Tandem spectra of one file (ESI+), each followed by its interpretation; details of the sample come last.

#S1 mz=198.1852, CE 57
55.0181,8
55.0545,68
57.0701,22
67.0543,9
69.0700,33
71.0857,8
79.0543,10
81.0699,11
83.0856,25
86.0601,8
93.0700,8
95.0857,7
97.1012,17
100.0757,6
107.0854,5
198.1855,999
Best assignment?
The ion is C12H24NO+. (p = 1.00). Retention time: 4.1 min.
Peak formulas, by exact mass: 198.1855 = precursor; 107.0854 = C8H11+ (C4H13NO lost); 100.0757 = C5H10NO+ (C7H14 lost); 97.1012 = C7H13+; 95.0857 = C7H11+; 93.0700 = C7H9+; 86.0601 = C4H8NO+; 83.0856 = C6H11+; 81.0699 = C6H9+; 79.0543 = C6H7+; 71.0857 = C5H11+; 69.0700 = C5H9+; 67.0543 = C5H7+; 57.0701 = C4H9+; 55.0545 = C4H7+; 55.0181 = C3H3O+
Structure candidates, most likely first: Azacyclotridecan-2-one, O=C1CCCCCCCCCCCN1 as [M+H]+ (0.46); 5-aminododecanoic acid, CCCCCCCC(N)CCCC(=O)O as [M+H-H2O]+ (0.03); not listed (0.51)

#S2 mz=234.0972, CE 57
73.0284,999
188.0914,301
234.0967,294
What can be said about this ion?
The ion is C9H16NO6+. Likely class: Carboxylic acids and derivatives. (p = 0.99). Retention time: 4.1 min.
Peak formulas, by exact mass: 234.0967 = precursor; 188.0914 = C8H14NO4+ (CH2O2 lost); 73.0284 = C3H5O2+
Structure candidates for C9H15NO6 [M+H]+, most likely first: 2-[bis(2-formyloxyethyl)amino]ethyl formate, O=COCCN(CCOC=O)CCOC=O (0.42); 3-[bis(2-formyloxyethyl)amino]propanoic acid, O=COCCN(CCOC=O)CCC(=O)O (0.05); 3-[bis(2-carboxyethyl)amino]propanoic acid, O=C(O)CCN(CCC(=O)O)CCC(=O)O (0.04); not listed (0.49)

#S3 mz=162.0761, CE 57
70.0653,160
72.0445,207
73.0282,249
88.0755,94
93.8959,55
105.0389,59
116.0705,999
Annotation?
Likely formula C6H11NO4 ([M+H]+, ion C6H12NO4+). Likely class: Carboxylic acids and derivatives. (p = 0.90). Retention time: 4.1 min.
Peak formulas, by exact mass: 116.0705 = C5H10NO2+ (CH2O2 lost); 88.0755 = C4H10NO+ (C2H2O3 lost); 73.0282 = C3H5O2+ (C3H7NO2 lost); 72.0445 = C3H6NO+ (C3H6O3 lost); 70.0653 = C4H8N+ (C2H4O4 lost)

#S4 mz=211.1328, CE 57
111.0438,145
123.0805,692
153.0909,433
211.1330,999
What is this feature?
The ion is C12H19O3+. (p = 0.99). Retention time: 4.2 min.
Peak formulas, by exact mass: 211.1330 = precursor; 153.0909 = C9H13O2+ (C3H6O lost); 123.0805 = C8H11O+ (C4H8O2 lost); 111.0438 = C6H7O2+

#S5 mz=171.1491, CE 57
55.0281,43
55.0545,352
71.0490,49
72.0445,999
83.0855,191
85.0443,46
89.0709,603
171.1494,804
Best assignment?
Likely formula C9H18N2O ([M+H]+, ion C9H19N2O+). (p = 0.89). Retention time: 4.2 min.
Peak formulas, by exact mass: 171.1494 = precursor; 89.0709 = C3H9N2O+ (C6H10 lost); 83.0855 = C6H11+ (C3H8N2O lost); 72.0445 = C3H6NO+ (C6H13N lost); 71.0490 = C4H7O+; 55.0545 = C4H7+; 55.0281 = C2H3N2+
Structure candidates for C9H18N2O [M+H]+, most likely first: 3-Cyclohexyl-1,1-dimethylurea, CN(C)C(=O)NC1CCCCC1 (0.28); not listed (0.72)

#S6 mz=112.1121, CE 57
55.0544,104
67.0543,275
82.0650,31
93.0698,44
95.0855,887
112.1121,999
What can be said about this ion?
The ion is C7H14N+. (p = 1.00). Retention time: 4.2 min.
Peak formulas, by exact mass: 112.1121 = precursor; 95.0855 = C7H11+ (NH3 lost); 67.0543 = C5H7+ (C2H7N lost); 55.0544 = C4H7+ (C3H7N lost)

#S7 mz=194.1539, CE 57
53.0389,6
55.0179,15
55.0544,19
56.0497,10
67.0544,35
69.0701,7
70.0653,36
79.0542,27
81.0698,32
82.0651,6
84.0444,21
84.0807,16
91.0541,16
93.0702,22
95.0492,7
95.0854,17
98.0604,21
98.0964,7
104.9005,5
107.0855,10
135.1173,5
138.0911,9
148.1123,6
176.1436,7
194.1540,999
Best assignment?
Likely formula C12H19NO ([M+H]+, ion C12H20NO+). (p = 0.86). Retention time: 4.2 min.
Peak formulas, by exact mass: 194.1540 = precursor; 176.1436 = C12H18N+ (H2O lost); 148.1123 = C10H14N+ (C2H6O lost); 138.0911 = C8H12NO+ (C4H8 lost); 135.1173 = C10H15+ (C2H5NO lost); 107.0855 = C8H11+ (C4H9NO lost); 98.0964 = C6H12N+ (C6H8O lost); 98.0604 = C5H8NO+ (C7H12 lost); 95.0854 = C7H11+ (C5H9NO lost); 95.0492 = C6H7O+ (C6H13N lost); 93.0702 = C7H9+; 91.0541 = C7H7+; 84.0807 = C5H10N+; 84.0444 = C4H6NO+; 82.0651 = C5H8N+; 81.0698 = C6H9+; 79.0542 = C6H7+; 70.0653 = C4H8N+; 69.0701 = C5H9+; 67.0544 = C5H7+; 56.0497 = C3H6N+; 55.0544 = C4H7+; 55.0179 = C3H3O+; 53.0389 = C4H5+
Structure candidates for C12H19NO [M+H]+, most likely first: 1-azatricyclo[7.3.1.05,13]tridecan-2-one, O=C1CCC2CCCC3CCCN1C32 (0.15); 4-methyl-9-azatricyclo[7.3.0.03,5]dodecan-8-one, CC1C2CCC(=O)N3CCCC3CC12 (0.06); C=CCC1CCCC(=O)N2CCCC12 (0.05); not listed (0.74)

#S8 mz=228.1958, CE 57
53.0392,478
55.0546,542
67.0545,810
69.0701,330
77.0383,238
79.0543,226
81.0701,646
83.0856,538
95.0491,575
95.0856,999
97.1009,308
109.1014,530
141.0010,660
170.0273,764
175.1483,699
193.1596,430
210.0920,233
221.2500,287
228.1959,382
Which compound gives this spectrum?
The ion is C13H26NO2+. (p = 1.00). Retention time: 4.2 min.
Peak formulas, by exact mass: 228.1959 = precursor; 193.1596 = C13H21O+ (H2O + NH3 lost); 175.1483 = C13H19+ (2 H2O + NH3 lost); 109.1014 = C8H13+; 97.1009 = C7H13+; 95.0856 = C7H11+; 95.0491 = C6H7O+; 83.0856 = C6H11+; 81.0701 = C6H9+; 79.0543 = C6H7+; 77.0383 = C6H5+; 69.0701 = C5H9+; 67.0545 = C5H7+; 55.0546 = C4H7+; 53.0392 = C4H5+

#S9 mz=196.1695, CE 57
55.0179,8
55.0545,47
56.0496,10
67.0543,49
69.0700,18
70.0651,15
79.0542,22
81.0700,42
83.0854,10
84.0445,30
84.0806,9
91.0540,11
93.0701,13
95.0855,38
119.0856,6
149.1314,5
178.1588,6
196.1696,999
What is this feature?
The ion is C12H22NO+. (p = 1.00). Retention time: 4.2 min.
Peak formulas, by exact mass: 196.1696 = precursor; 178.1588 = C12H20N+ (H2O lost); 119.0856 = C9H11+ (C3H11NO lost); 95.0855 = C7H11+; 93.0701 = C7H9+; 91.0540 = C7H7+; 84.0806 = C5H10N+; 84.0445 = C4H6NO+; 83.0854 = C6H11+; 81.0700 = C6H9+; 79.0542 = C6H7+; 70.0651 = C4H8N+; 69.0700 = C5H9+; 67.0543 = C5H7+; 56.0496 = C3H6N+; 55.0545 = C4H7+; 55.0179 = C3H3O+

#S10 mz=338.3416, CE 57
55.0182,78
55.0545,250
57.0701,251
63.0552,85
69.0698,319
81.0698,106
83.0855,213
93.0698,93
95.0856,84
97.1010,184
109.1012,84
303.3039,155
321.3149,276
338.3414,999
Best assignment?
The ion is C22H44NO+. (p = 1.00). Retention time: 4.2 min.
Peak formulas, by exact mass: 338.3414 = precursor; 321.3149 = C22H41O+ (NH3 lost); 303.3039 = C22H39+ (H2O + NH3 lost); 109.1012 = C8H13+; 97.1010 = C7H13+; 95.0856 = C7H11+; 93.0698 = C7H9+; 83.0855 = C6H11+; 81.0698 = C6H9+; 69.0698 = C5H9+; 57.0701 = C4H9+; 55.0545 = C4H7+; 55.0182 = C3H3O+

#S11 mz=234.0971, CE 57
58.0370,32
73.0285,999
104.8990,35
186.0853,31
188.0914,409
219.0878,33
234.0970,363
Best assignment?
The ion is C9H16NO6+. (p = 0.98). Retention time: 4.2 min.
Peak formulas, by exact mass: 234.0970 = precursor; 188.0914 = C8H14NO4+ (CH2O2 lost); 73.0285 = C3H5O2+

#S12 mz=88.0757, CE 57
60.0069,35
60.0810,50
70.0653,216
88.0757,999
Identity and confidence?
Likely formula C4H9NO ([M+H]+, ion C4H10NO+). (p = 0.97). Retention time: 4.2 min.
Peak formulas, by exact mass: 88.0757 = precursor; 70.0653 = C4H8N+ (H2O lost); 60.0810 = C3H10N+ (CO lost)
Structure candidates for C4H9NO [M+H]+, most likely first: Morpholine, C1COCCN1 (0.26); 2-(1-Aziridinyl)ethanol, OCCN1CC1 (0.11); not listed (0.63)

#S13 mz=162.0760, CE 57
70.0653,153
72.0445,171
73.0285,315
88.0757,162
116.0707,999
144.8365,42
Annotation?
Likely formula C6H11NO4 ([M+H]+, ion C6H12NO4+). Likely class: Carboxylic acids and derivatives. (p = 0.90). Retention time: 4.2 min.
Peak formulas, by exact mass: 116.0707 = C5H10NO2+ (CH2O2 lost); 88.0757 = C4H10NO+ (C2H2O3 lost); 73.0285 = C3H5O2+ (C3H7NO2 lost); 72.0445 = C3H6NO+ (C3H6O3 lost); 70.0653 = C4H8N+ (C2H4O4 lost)

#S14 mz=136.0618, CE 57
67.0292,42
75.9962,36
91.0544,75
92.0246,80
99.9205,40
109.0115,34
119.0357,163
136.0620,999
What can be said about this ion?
The ion is C5H6N5+. Likely class: Imidazopyrimidines. (p = 1.00). Retention time: 4.2 min.
Peak formulas, by exact mass: 136.0620 = precursor; 119.0357 = C5H3N4+ (NH3 lost); 92.0246 = C4H2N3+ (CH4N2 lost); 67.0292 = C3H3N2+ (C2H3N3 lost)

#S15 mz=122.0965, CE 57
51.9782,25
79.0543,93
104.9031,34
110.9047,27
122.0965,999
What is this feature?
The ion is C8H12N+. (p = 1.00). Retention time: 4.2 min.
Peak formulas, by exact mass: 122.0965 = precursor; 79.0543 = C6H7+ (C2H5N lost)

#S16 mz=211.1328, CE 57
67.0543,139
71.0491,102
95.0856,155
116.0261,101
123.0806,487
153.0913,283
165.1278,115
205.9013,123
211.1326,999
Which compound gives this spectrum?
The ion is C12H19O3+. (p = 0.99). Retention time: 4.2 min.
Peak formulas, by exact mass: 211.1326 = precursor; 165.1278 = C11H17O+ (CH2O2 lost); 153.0913 = C9H13O2+ (C3H6O lost); 123.0806 = C8H11O+ (C4H8O2 lost); 95.0856 = C7H11+; 71.0491 = C4H7O+; 67.0543 = C5H7+

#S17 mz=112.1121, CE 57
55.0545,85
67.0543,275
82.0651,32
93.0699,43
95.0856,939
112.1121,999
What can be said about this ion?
The ion is C7H14N+. (p = 1.00). Retention time: 4.2 min.
Peak formulas, by exact mass: 112.1121 = precursor; 95.0856 = C7H11+ (NH3 lost); 67.0543 = C5H7+ (C2H7N lost); 55.0545 = C4H7+ (C3H7N lost)

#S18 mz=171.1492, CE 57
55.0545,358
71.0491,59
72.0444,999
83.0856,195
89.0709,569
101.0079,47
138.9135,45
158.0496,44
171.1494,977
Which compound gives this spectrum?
Likely formula C9H18N2O ([M+H]+, ion C9H19N2O+). (p = 0.88). Retention time: 4.3 min.
Peak formulas, by exact mass: 171.1494 = precursor; 89.0709 = C3H9N2O+ (C6H10 lost); 83.0856 = C6H11+ (C3H8N2O lost); 72.0444 = C3H6NO+ (C6H13N lost); 71.0491 = C4H7O+; 55.0545 = C4H7+
Structure candidates for C9H18N2O [M+H]+, most likely first: 3-Cyclohexyl-1,1-dimethylurea, CN(C)C(=O)NC1CCCCC1 (0.27); not listed (0.73)

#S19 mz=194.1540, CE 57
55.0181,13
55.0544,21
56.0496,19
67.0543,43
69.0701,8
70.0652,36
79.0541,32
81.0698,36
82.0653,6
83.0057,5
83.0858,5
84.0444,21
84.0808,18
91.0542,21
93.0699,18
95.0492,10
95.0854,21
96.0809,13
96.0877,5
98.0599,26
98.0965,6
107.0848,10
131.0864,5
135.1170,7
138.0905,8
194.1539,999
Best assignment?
Likely formula C12H19NO ([M+H]+, ion C12H20NO+). (p = 0.86). Retention time: 4.3 min.
Peak formulas, by exact mass: 194.1539 = precursor; 138.0905 = C8H12NO+ (C4H8 lost); 135.1170 = C10H15+ (C2H5NO lost); 131.0864 = C10H11+ (C2H9NO lost); 107.0848 = C8H11+ (C4H9NO lost); 98.0965 = C6H12N+ (C6H8O lost); 98.0599 = C5H8NO+ (C7H12 lost); 96.0809 = C6H10N+ (C6H10O lost); 95.0854 = C7H11+ (C5H9NO lost); 95.0492 = C6H7O+ (C6H13N lost); 93.0699 = C7H9+; 91.0542 = C7H7+; 84.0808 = C5H10N+; 84.0444 = C4H6NO+; 83.0858 = C6H11+; 82.0653 = C5H8N+; 81.0698 = C6H9+; 79.0541 = C6H7+; 70.0652 = C4H8N+; 69.0701 = C5H9+; 67.0543 = C5H7+; 56.0496 = C3H6N+; 55.0544 = C4H7+; 55.0181 = C3H3O+
Structure candidates for C12H19NO [M+H]+, most likely first: 1-azatricyclo[7.3.1.05,13]tridecan-2-one, O=C1CCC2CCCC3CCCN1C32 (0.15); 4-methyl-9-azatricyclo[7.3.0.03,5]dodecan-8-one, CC1C2CCC(=O)N3CCCC3CC12 (0.06); C=CCC1CCCC(=O)N2CCCC12 (0.05); not listed (0.74)

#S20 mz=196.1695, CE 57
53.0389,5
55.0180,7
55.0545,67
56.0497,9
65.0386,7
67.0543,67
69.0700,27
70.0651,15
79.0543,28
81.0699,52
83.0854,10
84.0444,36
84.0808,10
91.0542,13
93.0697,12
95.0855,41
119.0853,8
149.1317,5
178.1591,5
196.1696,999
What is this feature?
Likely formula C12H21NO ([M+H]+, ion C12H22NO+). (p = 0.75). Retention time: 4.3 min.
Peak formulas, by exact mass: 196.1696 = precursor; 178.1591 = C12H20N+ (H2O lost); 149.1317 = C11H17+ (CH5NO lost); 119.0853 = C9H11+ (C3H11NO lost); 95.0855 = C7H11+; 93.0697 = C7H9+; 91.0542 = C7H7+; 84.0808 = C5H10N+; 84.0444 = C4H6NO+; 83.0854 = C6H11+; 81.0699 = C6H9+; 79.0543 = C6H7+; 70.0651 = C4H8N+; 69.0700 = C5H9+; 67.0543 = C5H7+; 65.0386 = C5H5+; 56.0497 = C3H6N+; 55.0545 = C4H7+; 55.0180 = C3H3O+; 53.0389 = C4H5+
Structure candidates for C12H21NO [M+H]+, most likely first: 5-[(E)-oct-1-enyl]pyrrolidin-2-one, CCCCCCC=CC1CCC(=O)N1 (0.17); not listed (0.83)

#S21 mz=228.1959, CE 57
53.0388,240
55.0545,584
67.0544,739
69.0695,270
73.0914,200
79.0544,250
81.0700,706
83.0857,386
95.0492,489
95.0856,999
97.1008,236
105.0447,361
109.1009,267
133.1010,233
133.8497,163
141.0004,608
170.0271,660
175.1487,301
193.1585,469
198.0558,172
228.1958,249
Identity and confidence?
The ion is C13H26NO2+. (p = 0.98). Retention time: 4.3 min.
Peak formulas, by exact mass: 228.1958 = precursor; 193.1585 = C13H21O+ (H2O + NH3 lost); 175.1487 = C13H19+ (2 H2O + NH3 lost); 133.1010 = C10H13+ (C3H13NO2 lost); 109.1009 = C8H13+; 97.1008 = C7H13+; 95.0856 = C7H11+; 95.0492 = C6H7O+; 83.0857 = C6H11+; 81.0700 = C6H9+; 79.0544 = C6H7+; 69.0695 = C5H9+; 67.0544 = C5H7+; 55.0545 = C4H7+; 53.0388 = C4H5+

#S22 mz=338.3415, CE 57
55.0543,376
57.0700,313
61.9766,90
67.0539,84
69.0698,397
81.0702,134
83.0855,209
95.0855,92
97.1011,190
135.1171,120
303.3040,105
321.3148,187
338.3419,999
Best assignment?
The ion is C22H44NO+. (p = 1.00). Retention time: 4.3 min.
Peak formulas, by exact mass: 338.3419 = precursor; 321.3148 = C22H41O+ (NH3 lost); 303.3040 = C22H39+ (H2O + NH3 lost); 135.1171 = C10H15+; 97.1011 = C7H13+; 95.0855 = C7H11+; 83.0855 = C6H11+; 81.0702 = C6H9+; 69.0698 = C5H9+; 67.0539 = C5H7+; 57.0700 = C4H9+; 55.0543 = C4H7+

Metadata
Instrument: Thermo Q Exactive HF hybrid Orbitrap
This injection: run type: blank
Study: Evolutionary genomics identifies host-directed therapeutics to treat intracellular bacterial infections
